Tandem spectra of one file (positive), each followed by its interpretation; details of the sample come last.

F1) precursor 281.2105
71.0852(100.00%) "C5H11+"
81.0697(98.49%) "C6H9+"
43.0542(67.77%) "C3H7+"
57.0700(63.18%) "C4H9+"
109.0638(41.46%) "C7H9O+ (C10H20O2 lost)"
85.0998(34.38%)
127.0748(21.88%) "C7H11O2+ (C10H18O lost)"
155.0697(21.00%) "C8H11O3+ (C9H18 lost)"
59.0339(7.20%)
41.0392(4.89%) "C3H5+"
The ion is C17H29O3+. (p = 0.99). tR 66.5 min.

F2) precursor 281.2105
43.0549(100.00%) "C3H7+"
71.0864(96.88%) "C5H11+"
57.0705(73.49%) "C4H9+"
81.0703(71.39%) "C6H9+"
109.0657(25.76%) "C7H9O+ (C10H20O2 lost)"
85.1026(22.30%)
127.0768(19.84%)
99.0726(7.59%)
155.0692(4.27%)
95.0834(4.14%)
The ion is C17H29O3+. (p = 0.99). tR 66.5 min.

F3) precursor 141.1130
42.0341(100.00%) "C2H4N+ (C4H9N3 lost)"
112.0857(96.29%)
85.0760(61.04%) "C4H9N2+ (C2H4N2 lost)"
58.0644(22.45%) "C3H8N+ (C3H5N3 lost)"
55.0534(13.44%)
71.0609(10.69%) "C3H7N2+ (C3H6N2 lost)"
96.9253(7.63%)
44.0485(7.28%) "C2H6N+ (C4H7N3 lost)"
56.9645(5.00%)
112.9446(4.85%)
C6H12N4, seen as [M+H]+. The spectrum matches Methenamine, C1N2CN3CN1CN(C3)C2 (MSI level 2). A positional isomer or stereoisomer could give the same spectrum. (Organoheterocyclic compounds / Triazinanes). tR 66.5 min.

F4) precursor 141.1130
42.0345(100.00%) "C2H4N+ (C4H9N3 lost)"
58.0654(49.29%) "C3H8N+ (C3H5N3 lost)"
112.0853(49.00%)
85.0763(25.00%) "C4H9N2+ (C2H4N2 lost)"
44.0493(19.06%) "C2H6N+ (C4H7N3 lost)"
141.1111(15.55%)
71.0595(13.78%) "C3H7N2+ (C3H6N2 lost)"
83.0578(9.04%)
91.0554(8.34%)
55.0550(6.12%)
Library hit: Methenamine; C6H12N4; [M+H]+; N12CN3CN(C1)CN(C2)C3. Compound class: Organoheterocyclic compounds > Triazinanes. tR 66.5 min.

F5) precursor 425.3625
71.0856(100.00%) "C5H11+ (piece *CCC(C)C)"
155.0699(96.00%) "C8H11O3+"
57.0701(52.10%) "C4H9+ (piece *CC(C)C)"
85.1010(51.56%) "C6H13+ (piece *CCCC(C)C)"
127.0748(17.76%) "C7H11O2+"
109.0644(16.98%) "C7H9O+"
81.0699(13.31%) "C6H9+"
43.0547(7.54%)
127.1476(4.15%) "C9H19+ (piece *CCCCCCC(C)C)"
[M+H]+ of DINCH (C26H48O4); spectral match. CC(C)CCCCCCOC(=O)C1CCCCC1C(=O)OCCCCCCC(C)C. tR 66.7 min.

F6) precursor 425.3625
71.0863(100.00%) "C5H11+ (piece *CCC(C)C)"
155.0708(76.42%) "C8H11O3+"
57.0709(54.44%) "C4H9+ (piece *CC(C)C)"
85.1019(47.36%) "C6H13+ (piece *CCCC(C)C)"
127.0759(18.30%) "C7H11O2+"
81.0704(15.30%) "C6H9+"
109.0654(13.13%) "C7H9O+"
43.0552(6.40%)
127.1484(3.62%) "C9H19+ (piece *CCCCCCC(C)C)"
[M+H]+, C26H48O4, CC(C)CCCCCCOC(=O)C1CCCCC1C(=O)OCCCCCCC(C)C, DINCH [level 2]. tR 66.7 min.

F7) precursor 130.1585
58.0663(100.00%) "C3H8N+ (C5H12 lost)"
57.0696(89.75%) "C4H9+ (C4H11N lost)"
41.0396(85.30%) "C3H5+ (C5H15N lost)"
74.0959(77.64%) "C4H12N+ (C4H8 lost)"
41.0569(11.13%)
The ion is C8H20N+. Class: Organonitrogen compounds. (p = 1.00). tR 66.9 min.

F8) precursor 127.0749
81.0691(100.00%) "C6H9+ (CH2O2 lost)"
79.0540(54.79%) "C6H7+ (CH4O2 lost)"
67.0535(25.88%) "C5H7+ (C2H4O2 lost)"
43.0186(21.74%) "C2H3O+ (C5H8O lost)"
41.0380(21.59%) "C3H5+ (C4H6O2 lost)"
43.0541(21.55%) "C3H7+ (C4H4O2 lost)"
57.0697(12.26%) "C4H9+ (C3H2O2 lost)"
83.0852(6.45%) "C6H11+ (CO2 lost)"
53.0375(6.23%)
85.0473(5.44%)
The ion is C7H11O2+. (p = 1.00). tR 67.0 min.

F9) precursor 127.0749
81.0700(100.00%) "C6H9+ (CH2O2 lost)"
79.0539(16.17%) "C6H7+ (CH4O2 lost)"
43.0553(14.98%) "C3H7+ (C4H4O2 lost)"
41.0386(7.98%) "C3H5+ (C4H6O2 lost)"
53.0384(7.36%) "C4H5+ (C3H6O2 lost)"
43.0173(5.43%) "C2H3O+ (C5H8O lost)"
The ion is C7H11O2+. (p = 1.00). tR 67.0 min.

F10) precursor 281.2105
71.0854(100.00%) "C5H11+"
81.0699(79.69%) "C6H9+"
57.0701(57.67%) "C4H9+"
43.0547(56.98%) "C3H7+"
85.1005(29.17%) "C6H13+ (C11H16O3 lost)"
127.0778(9.69%)
155.0706(8.09%) "C8H11O3+ (C9H18 lost)"
109.0644(6.29%) "C7H9O+ (C10H20O2 lost)"
99.0796(5.06%) "C6H11O+ (C11H18O2 lost)"
81.1050(3.03%)
The ion is C17H29O3+. (p = 0.99). tR 67.0 min.

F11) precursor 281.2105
57.0705(100.00%) "C4H9+"
71.0857(96.44%) "C5H11+"
43.0551(91.11%) "C3H7+"
85.1017(42.41%) "C6H13+ (C11H16O3 lost)"
81.0700(39.55%) "C6H9+"
109.0642(21.96%) "C7H9O+ (C10H20O2 lost)"
127.0735(15.30%)
43.0187(7.15%) "C2H3O+"
79.0537(5.80%) "C6H7+"
212.0691(3.78%)
The ion is C17H29O3+. (p = 0.99). tR 67.0 min.

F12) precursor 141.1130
42.0341(100.00%) "C2H4N+ (C4H9N3 lost)"
85.0753(70.90%) "C4H9N2+ (C2H4N2 lost)"
141.1136(36.74%) "C6H13N4+ (precursor)"
112.0869(35.94%) "C5H10N3+ (CH3N lost)"
69.0446(16.93%) "C3H5N2+ (C3H8N2 lost)"
71.0603(14.05%) "C3H7N2+ (C3H6N2 lost)"
98.0706(13.01%) "C4H8N3+ (C2H5N lost)"
44.0499(11.54%) "C2H6N+ (C4H7N3 lost)"
83.0608(11.08%) "C4H7N2+ (C2H6N2 lost)"
56.0492(9.14%)
C6H12N4, seen as [M+H]+. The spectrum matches Methenamine, C1N2CN3CN(C2)CN1C3 (MSI level 2). tR 67.1 min.

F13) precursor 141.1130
42.0341(100.00%) "C2H4N+ (C4H9N3 lost)"
112.0866(89.50%) "C5H10N3+ (CH3N lost)"
85.0752(80.66%) "C4H9N2+ (C2H4N2 lost)"
44.0489(46.56%) "C2H6N+ (C4H7N3 lost)"
141.1138(45.53%) "C6H13N4+ (precursor)"
58.0639(34.81%)
71.0592(24.18%)
95.0868(22.41%)
98.0723(19.14%) "C4H8N3+ (C2H5N lost)"
85.1022(3.91%)
Methenamine, C6H12N4, [M+H]+, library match (level 2). SMILES C1N2CN3CN1CN(C2)C3. tR 67.1 min.

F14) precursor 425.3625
71.0852(100.00%) "C5H11+ (piece *CCC(C)C)"
155.0695(87.99%) "C8H11O3+"
85.1007(53.32%) "C6H13+ (piece *CCCC(C)C)"
57.0698(51.12%) "C4H9+ (piece *CC(C)C)"
127.0746(19.20%) "C7H11O2+"
109.0641(14.49%) "C7H9O+"
81.0695(13.28%) "C6H9+"
43.0544(7.81%)
127.1470(4.20%)
[M+H]+, C26H48O4, CC(C)CCCCCCOC(=O)C1CCCCC1C(=O)OCCCCCCC(C)C, DINCH [level 2]. tR 67.2 min.

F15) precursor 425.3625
71.0852(100.00%) "C5H11+ (piece *CCC(C)C)"
155.0696(80.13%) "C8H11O3+"
57.0699(56.93%) "C4H9+ (piece *CC(C)C)"
85.1007(56.15%) "C6H13+ (piece *CCCC(C)C)"
127.0744(17.19%) "C7H11O2+"
109.0642(15.08%) "C7H9O+"
81.0694(11.23%) "C6H9+"
43.0543(7.93%)
127.1479(3.96%) "C9H19+ (piece *CCCCCCC(C)C)"
Neutral formula C26H48O4 ([M+H]+); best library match DINCH, SMILES CC(C)CCCCCCOC(=O)C1CCCCC1C(=O)OCCCCCCC(C)C. tR 67.2 min.

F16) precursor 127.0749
81.0705(100.00%) "C6H9+ (CH2O2 lost)"
79.0544(25.73%) "C6H7+ (CH4O2 lost)"
43.0552(23.08%) "C3H7+ (C4H4O2 lost)"
41.0386(12.48%) "C3H5+ (C4H6O2 lost)"
57.0704(12.29%) "C4H9+ (C3H2O2 lost)"
77.0398(5.49%)
109.0770(4.90%)
81.0449(3.00%)
85.0515(2.03%)
Ion C7H11O2+, likely [M+H]+ of C7H10O2; structure open. (p = 0.90). tR 67.5 min.

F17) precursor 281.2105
81.0695(100.00%) "C6H9+"
71.0855(99.46%) "C5H11+"
57.0698(77.29%) "C4H9+"
43.0546(61.43%) "C3H7+"
109.0645(27.29%) "C7H9O+ (C10H20O2 lost)"
85.1009(20.02%) "C6H13+ (C11H16O3 lost)"
85.0554(9.23%)
127.0727(6.77%)
155.0541(4.61%)
41.0380(3.74%)
The ion is C17H29O3+. (p = 0.99). tR 67.6 min.

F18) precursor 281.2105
71.0864(100.00%) "C5H11+"
57.0709(99.12%) "C4H9+"
81.0707(82.18%) "C6H9+"
43.0552(80.57%) "C3H7+"
109.0652(46.83%) "C7H9O+ (C10H20O2 lost)"
85.1020(44.78%) "C6H13+ (C11H16O3 lost)"
155.0670(12.29%)
127.0766(9.19%)
269.0738(4.10%)
The ion is C17H29O3+. (p = 0.99). tR 67.6 min.

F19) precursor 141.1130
42.0348(100.00%) "C2H4N+ (C4H9N3 lost)"
112.0874(45.53%) "C5H10N3+ (CH3N lost)"
85.0767(44.68%) "C4H9N2+ (C2H4N2 lost)"
71.0608(24.73%) "C3H7N2+ (C3H6N2 lost)"
57.0691(11.13%)
44.0496(9.16%) "C2H6N+ (C4H7N3 lost)"
58.0668(6.56%)
141.1142(5.02%) "C6H13N4+ (precursor)"
42.0596(4.47%)
Putatively Methenamine (C6H12N4, [M+H]+): C1N2CN3CN1CN(C2)C3. tR 67.6 min.

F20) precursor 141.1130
42.0344(100.00%) "C2H4N+ (C4H9N3 lost)"
112.0874(65.92%) "C5H10N3+ (CH3N lost)"
85.0760(51.12%) "C4H9N2+ (C2H4N2 lost)"
98.0727(26.83%)
141.1122(25.42%) "C6H13N4+ (precursor)"
71.0596(21.72%) "C3H7N2+ (C3H6N2 lost)"
44.0464(15.41%)
58.0645(15.32%) "C3H8N+ (C3H5N3 lost)"
95.0611(9.82%)
42.0630(3.42%)
Putatively Methenamine (C6H12N4, [M+H]+): C1N2CN3CN1CN(C2)C3. Class: Organoheterocyclic compounds > Triazinanes. tR 67.6 min.

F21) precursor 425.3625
71.0866(100.00%) "C5H11+ (piece *CCC(C)C)"
155.0713(94.63%) "C8H11O3+"
57.0710(54.05%) "C4H9+ (piece *CC(C)C)"
85.1021(54.00%) "C6H13+ (piece *CCCC(C)C)"
127.0764(18.98%) "C7H11O2+"
81.0705(15.33%) "C6H9+"
109.0658(14.45%) "C7H9O+"
43.0554(6.83%)
127.1488(2.67%) "C9H19+ (piece *CCCCCCC(C)C)"
Level 2: DINCH | C26H48O4 | [M+H]+ | CC(C)CCCCCCOC(=O)C1CCCCC1C(=O)OCCCCCCC(C)C. tR 67.8 min.

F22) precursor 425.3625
71.0866(100.00%) "C5H11+ (piece *CCC(C)C)"
155.0710(79.20%) "C8H11O3+"
85.1022(52.88%) "C6H13+ (piece *CCCC(C)C)"
57.0710(46.92%) "C4H9+ (piece *CC(C)C)"
127.0760(17.10%) "C7H11O2+"
109.0656(13.01%) "C7H9O+"
81.0711(11.78%) "C6H9+"
43.0555(7.48%)
127.1481(2.66%) "C9H19+ (piece *CCCCCCC(C)C)"
Neutral formula C26H48O4 ([M+H]+); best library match DINCH, SMILES CC(C)CCCCCCOC(=O)C1CCCCC1C(=O)OCCCCCCC(C)C. tR 67.8 min.

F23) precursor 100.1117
44.0497(100.00%) "C2H6N+ (C4H8 lost)"
43.0178(73.54%)
55.0540(51.17%) "C4H7+ (C2H7N lost)"
71.9376(12.26%)
72.9355(9.51%)
Ion C6H14N+, likely [M+H]+ of C6H13N; structure open. (p = 0.98). tR 67.9 min.
Candidates for C6H13N [M+H]+, with the chance of each: Hexamethyleneimine, C1CCCNCC1 0.32 | 4-Methylpiperidine, CC1CCNCC1 0.03 | other 0.65

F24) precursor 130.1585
41.0388(100.00%) "C3H5+ (C5H15N lost)"
57.0708(85.55%) "C4H9+ (C4H11N lost)"
43.0541(15.94%) "C3H7+ (C5H13N lost)"
130.1606(13.51%) "C8H20N+ (precursor)"
43.0678(2.69%)
The ion is C8H20N+. Class: Organonitrogen compounds. (p = 1.00). tR 67.9 min.

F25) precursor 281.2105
57.0703(100.00%) "C4H9+"
71.0860(93.70%) "C5H11+"
81.0708(53.81%) "C6H9+"
43.0546(50.20%) "C3H7+"
109.0646(21.96%) "C7H9O+ (C10H20O2 lost)"
85.1015(14.40%) "C6H13+ (C11H16O3 lost)"
127.0685(6.63%)
41.0396(5.62%) "C3H5+"
103.0380(5.60%) "C4H7O3+ (C13H22 lost)"
135.1003(5.16%)
The ion is C17H29O3+. (p = 0.99). tR 68.1 min.

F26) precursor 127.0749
81.0692(100.00%) "C6H9+ (CH2O2 lost)"
79.0541(26.46%) "C6H7+ (CH4O2 lost)"
43.0545(19.74%) "C3H7+ (C4H4O2 lost)"
55.0550(13.99%) "C4H7+ (C3H4O2 lost)"
57.0712(9.22%)
57.9352(8.89%)
67.0499(7.40%)
43.0169(5.85%) "C2H3O+ (C5H8O lost)"
53.0362(5.48%)
41.0370(3.50%)
Ion C7H11O2+, likely [M+H]+ of C7H10O2; structure open. (p = 0.91). tR 68.1 min.

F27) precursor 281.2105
71.0853(100.00%) "C5H11+"
57.0702(58.20%) "C4H9+"
81.0691(52.73%) "C6H9+"
43.0547(50.73%) "C3H7+"
109.0643(27.69%) "C7H9O+ (C10H20O2 lost)"
85.1004(26.22%) "C6H13+ (C11H16O3 lost)"
127.0759(8.76%) "C7H11O2+ (C10H18O lost)"
67.0534(7.51%) "C5H7+"
41.0378(4.43%) "C3H5+"
79.0535(3.67%)
The ion is C17H29O3+. (p = 0.99). tR 68.1 min.

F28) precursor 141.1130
42.0340(100.00%) "C2H4N+ (C4H9N3 lost)"
112.0856(51.71%)
44.0500(40.04%) "C2H6N+ (C4H7N3 lost)"
85.0756(32.93%) "C4H9N2+ (C2H4N2 lost)"
71.0580(17.77%)
83.0532(14.34%)
58.0646(9.33%) "C3H8N+ (C3H5N3 lost)"
69.0675(8.54%)
98.0697(5.90%)
43.0178(4.62%)
Ion formula probably C6H13N4+. This ion alone may not settle the call. (p = 0.84). tR 68.2 min.

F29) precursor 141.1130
42.0342(100.00%) "C2H4N+ (C4H9N3 lost)"
85.0752(31.69%) "C4H9N2+ (C2H4N2 lost)"
112.0860(25.20%) "C5H10N3+ (CH3N lost)"
58.0643(19.40%) "C3H8N+ (C3H5N3 lost)"
71.0609(9.51%) "C3H7N2+ (C3H6N2 lost)"
44.0487(9.19%) "C2H6N+ (C4H7N3 lost)"
55.0535(9.14%)
83.0541(6.87%)
69.0436(6.18%) "C3H5N2+ (C3H8N2 lost)"
42.0592(3.60%)
Putatively Methenamine (C6H12N4, [M+H]+): C1N2CN3CN1CN(C2)C3. tR 68.2 min.

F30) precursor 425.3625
71.0858(100.00%) "C5H11+ (piece *CCC(C)C)"
155.0700(80.66%) "C8H11O3+"
57.0703(49.19%) "C4H9+ (piece *CC(C)C)"
85.1014(46.41%) "C6H13+ (piece *CCCC(C)C)"
127.0753(16.61%) "C7H11O2+"
109.0644(13.53%) "C7H9O+"
81.0699(12.60%) "C6H9+"
43.0546(7.12%)
127.1478(4.16%) "C9H19+ (piece *CCCCCCC(C)C)"
Level 2: DINCH | C26H48O4 | [M+H]+ | CC(C)CCCCCCOC(=O)C1CCCCC1C(=O)OCCCCCCC(C)C. tR 68.3 min.

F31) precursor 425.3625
71.0858(100.00%) "C5H11+ (piece *CCC(C)C)"
155.0700(82.96%) "C8H11O3+"
85.1013(57.67%) "C6H13+ (piece *CCCC(C)C)"
57.0704(48.66%) "C4H9+ (piece *CC(C)C)"
127.0749(17.64%) "C7H11O2+"
109.0648(14.11%) "C7H9O+"
81.0701(11.40%) "C6H9+"
43.0549(8.86%)
127.1477(2.61%) "C9H19+ (piece *CCCCCCC(C)C)"
[M+H]+, C26H48O4, CC(C)CCCCCCOC(=O)C1CCCCC1C(=O)OCCCCCCC(C)C, DINCH [level 2]. tR 68.3 min.

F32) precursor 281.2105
43.0546(100.00%) "C3H7+"
71.0852(94.34%) "C5H11+"
81.0694(91.41%) "C6H9+"
57.0701(81.15%) "C4H9+"
109.0646(52.05%) "C7H9O+ (C10H20O2 lost)"
85.1007(42.77%) "C6H13+ (C11H16O3 lost)"
123.0813(8.28%) "C8H11O+ (C9H18O2 lost)"
127.0743(8.12%)
41.0390(6.43%) "C3H5+"
155.0631(3.23%)
The ion is C17H29O3+. (p = 0.99). tR 68.6 min.

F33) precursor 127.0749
81.0700(100.00%) "C6H9+ (CH2O2 lost)"
79.0542(30.25%) "C6H7+ (CH4O2 lost)"
43.0538(20.18%) "C3H7+ (C4H4O2 lost)"
43.0178(9.72%) "C2H3O+ (C5H8O lost)"
41.0384(8.70%) "C3H5+ (C4H6O2 lost)"
53.9387(8.48%)
67.0551(8.36%) "C5H7+ (C2H4O2 lost)"
53.0362(7.18%)
85.0524(6.32%)
55.0545(4.84%) "C4H7+ (C3H4O2 lost)"
Ion C7H11O2+, likely [M+H]+ of C7H10O2; structure open. (p = 0.90). tR 68.7 min.

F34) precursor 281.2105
57.0700(100.00%) "C4H9+"
71.0858(91.46%) "C5H11+"
81.0700(55.71%) "C6H9+"
43.0548(35.23%) "C3H7+"
85.1011(31.98%) "C6H13+ (C11H16O3 lost)"
109.0651(20.35%) "C7H9O+ (C10H20O2 lost)"
127.0746(14.40%) "C7H11O2+ (C10H18O lost)"
155.0701(4.53%) "C8H11O3+ (C9H18 lost)"
67.0546(2.79%)
124.0382(2.37%)
The ion is C17H29O3+. (p = 0.99). tR 68.7 min.

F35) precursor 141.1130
42.0343(100.00%) "C2H4N+ (C4H9N3 lost)"
85.0751(38.09%) "C4H9N2+ (C2H4N2 lost)"
112.0862(37.43%) "C5H10N3+ (CH3N lost)"
44.0500(21.17%) "C2H6N+ (C4H7N3 lost)"
41.0381(9.96%)
58.0635(3.26%)
71.0605(2.81%) "C3H7N2+ (C3H6N2 lost)"
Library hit: Methenamine; C6H12N4; [M+H]+; C1N2CN3CN(C2)CN1C3. Compound class: Triazinanes. tR 68.7 min.

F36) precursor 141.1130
42.0344(100.00%) "C2H4N+ (C4H9N3 lost)"
112.0862(64.79%) "C5H10N3+ (CH3N lost)"
85.0766(28.22%) "C4H9N2+ (C2H4N2 lost)"
98.0716(27.22%) "C4H8N3+ (C2H5N lost)"
58.0648(24.08%) "C3H8N+ (C3H5N3 lost)"
44.0498(19.32%) "C2H6N+ (C4H7N3 lost)"
109.0755(18.90%)
141.1132(12.57%) "C6H13N4+ (precursor)"
84.0444(7.97%)
96.9259(3.90%)
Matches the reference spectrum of Methenamine. Formula C6H12N4, ion [M+H]+, structure N12CN3CN(C1)CN(C3)C2. tR 68.8 min.

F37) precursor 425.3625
71.0859(100.00%) "C5H11+ (piece *CCC(C)C)"
155.0701(82.71%) "C8H11O3+"
85.1013(50.24%) "C6H13+ (piece *CCCC(C)C)"
57.0705(49.46%) "C4H9+ (piece *CC(C)C)"
109.0651(16.46%) "C7H9O+"
127.0753(15.54%) "C7H11O2+"
81.0699(13.55%) "C6H9+"
43.0547(7.12%)
127.1481(3.24%) "C9H19+ (piece *CCCCCCC(C)C)"
Level 2: DINCH | C26H48O4 | [M+H]+ | CC(C)CCCCCCOC(=O)C1CCCCC1C(=O)OCCCCCCC(C)C Regioisomers cannot be ruled out by MS2. tR 68.8 min.

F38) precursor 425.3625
71.0859(100.00%) "C5H11+ (piece *CCC(C)C)"
155.0701(88.87%) "C8H11O3+"
85.1014(60.55%) "C6H13+ (piece *CCCC(C)C)"
57.0704(55.27%) "C4H9+ (piece *CC(C)C)"
127.0754(18.04%) "C7H11O2+"
109.0651(17.19%) "C7H9O+"
81.0701(14.77%) "C6H9+"
43.0550(11.07%)
127.1486(2.97%) "C9H19+ (piece *CCCCCCC(C)C)"
Putatively DINCH (C26H48O4, [M+H]+): CC(C)CCCCCCOC(=O)C1CCCCC1C(=O)OCCCCCCC(C)C. tR 68.8 min.

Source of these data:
Species: Homo sapiens
Mass spectrometer: 6545 Q-TOF LC/MS
Sample: blank or medium control
Title: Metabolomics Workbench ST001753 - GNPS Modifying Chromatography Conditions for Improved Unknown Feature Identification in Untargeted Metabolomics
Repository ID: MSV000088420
